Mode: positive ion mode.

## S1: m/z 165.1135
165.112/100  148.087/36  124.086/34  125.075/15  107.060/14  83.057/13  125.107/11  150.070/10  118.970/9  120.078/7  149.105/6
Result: The ion is C8H13N4+. (p = 1.00). Retention 875 s.
Peak formulas, by exact mass: m/z 107.060 C6H7N2+ (C2H6N2 lost); m/z 124.086 C6H10N3+ (C2H3N lost); m/z 125.107 C7H13N2+ (CN2 lost); m/z 148.087 C8H10N3+ (NH3 lost); m/z 165.112 C8H13N4+ (precursor)

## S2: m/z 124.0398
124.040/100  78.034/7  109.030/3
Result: C6H6NO2+; most likely C6H5NO2 as [M+H]+. No structure assigned. (p = 0.98). Retention 482 s.
Possible structures for C6H5NO2 [M+H]+ (probability): Picolinic acid, O=C(O)c1ccccn1: 0.34; none of these: 0.66
Peak formulas, by exact mass: m/z 78.034 C5H4N+ (CH2O2 lost); m/z 124.040 C6H6NO2+ (precursor)

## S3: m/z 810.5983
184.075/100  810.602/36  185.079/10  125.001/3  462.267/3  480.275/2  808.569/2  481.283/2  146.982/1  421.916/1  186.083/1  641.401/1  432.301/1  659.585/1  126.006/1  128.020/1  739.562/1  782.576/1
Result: [M+H]+ of PC 38:4, C46H84NO8P (rule-based lipid annotation). Retention 670 s.

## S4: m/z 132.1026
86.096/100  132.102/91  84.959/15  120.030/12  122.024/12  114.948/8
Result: C6H14NO2+; most likely C6H13NO2 as [M+H]+. No structure assigned. (p = 0.92). Retention 57 s.
Possible structures for C6H13NO2 [M+H]+ (probability): Isoleucine, CCC(C)C(N)C(=O)O: 0.26; Leucine, CC(C)CC(N)C(=O)O: 0.05; none of these: 0.69
Peak formulas, by exact mass: m/z 86.096 C5H12N+ (CH2O2 lost); m/z 132.102 C6H14NO2+ (precursor)

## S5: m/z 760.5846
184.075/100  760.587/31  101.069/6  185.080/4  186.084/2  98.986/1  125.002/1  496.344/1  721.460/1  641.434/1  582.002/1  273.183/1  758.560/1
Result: phosphatidylcholine; PC 34:1; C42H82NO8P; [M+H]+. Retention 682 s.

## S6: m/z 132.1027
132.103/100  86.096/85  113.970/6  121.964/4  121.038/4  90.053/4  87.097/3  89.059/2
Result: C6H14NO2+; most likely C6H13NO2 as [M+H]+. No structure assigned. Likely class: Carboxylic acids and derivatives. (p = 0.98). Retention 283 s.
Possible structures for C6H13NO2 [M+H]+ (probability): 2-(propylamino)propanoic acid, CCCNC(C)C(=O)O: 0.07; Leucine, CC(C)CC(N)C(=O)O: 0.07; none of these: 0.86
Peak formulas, by exact mass: m/z 86.096 C5H12N+ (CH2O2 lost); m/z 90.053 C3H8NO2+ (C3H6 lost); m/z 132.103 C6H14NO2+ (precursor)

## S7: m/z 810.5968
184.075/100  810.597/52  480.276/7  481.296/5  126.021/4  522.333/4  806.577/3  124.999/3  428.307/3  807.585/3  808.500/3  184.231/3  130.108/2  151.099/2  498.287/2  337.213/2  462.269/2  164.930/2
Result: PC 38:4, C46H84NO8P, [M+H]+; phosphatidylcholine by its class-specific fragments. Retention 634 s.
Peak formulas, by exact mass: m/z 184.075 C12H10NO+; m/z 480.276 C22H43NO8P+; m/z 810.597 C46H85NO8P+ (precursor)

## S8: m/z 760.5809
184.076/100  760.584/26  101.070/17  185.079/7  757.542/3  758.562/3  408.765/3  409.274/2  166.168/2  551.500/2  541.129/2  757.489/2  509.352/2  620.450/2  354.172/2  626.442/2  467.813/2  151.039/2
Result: phosphatidylcholine; PC 34:1; C42H82NO8P; [M+H]+. Retention 660 s.
Peak formulas, by exact mass: m/z 184.076 C12H10NO+; m/z 760.584 C42H83NO8P+ (precursor)

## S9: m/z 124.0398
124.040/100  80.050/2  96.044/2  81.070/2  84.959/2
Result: C6H6NO2+; most likely C6H5NO2 as [M+H]+. No structure assigned. (p = 0.94). Retention 354 s.
Possible structures (probability): nicotinic acid, O=C(O)c1cccnc1 as [M+H]+: 0.11; Isonicotinic acid, O=C(O)c1ccncc1 as [M+H]+: 0.05; 4-hydroxy-1-methylpyrrole-3-carboxylic acid, Cn1cc(O)c(C(=O)O)c1 as [M+H-H2O]+: 0.04; 2-hydroxy-1-methylpyrrole-3-carboxylic acid, Cn1ccc(C(=O)O)c1O as [M+H-H2O]+: 0.04; none of these: 0.76
Peak formulas, by exact mass: m/z 80.050 C5H6N+ (CO2 lost); m/z 96.044 C5H6NO+ (CO lost); m/z 124.040 C6H6NO2+ (precursor)

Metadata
Mass spectrometer: maXis
Method: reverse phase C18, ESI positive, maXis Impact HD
Run type: blank
Data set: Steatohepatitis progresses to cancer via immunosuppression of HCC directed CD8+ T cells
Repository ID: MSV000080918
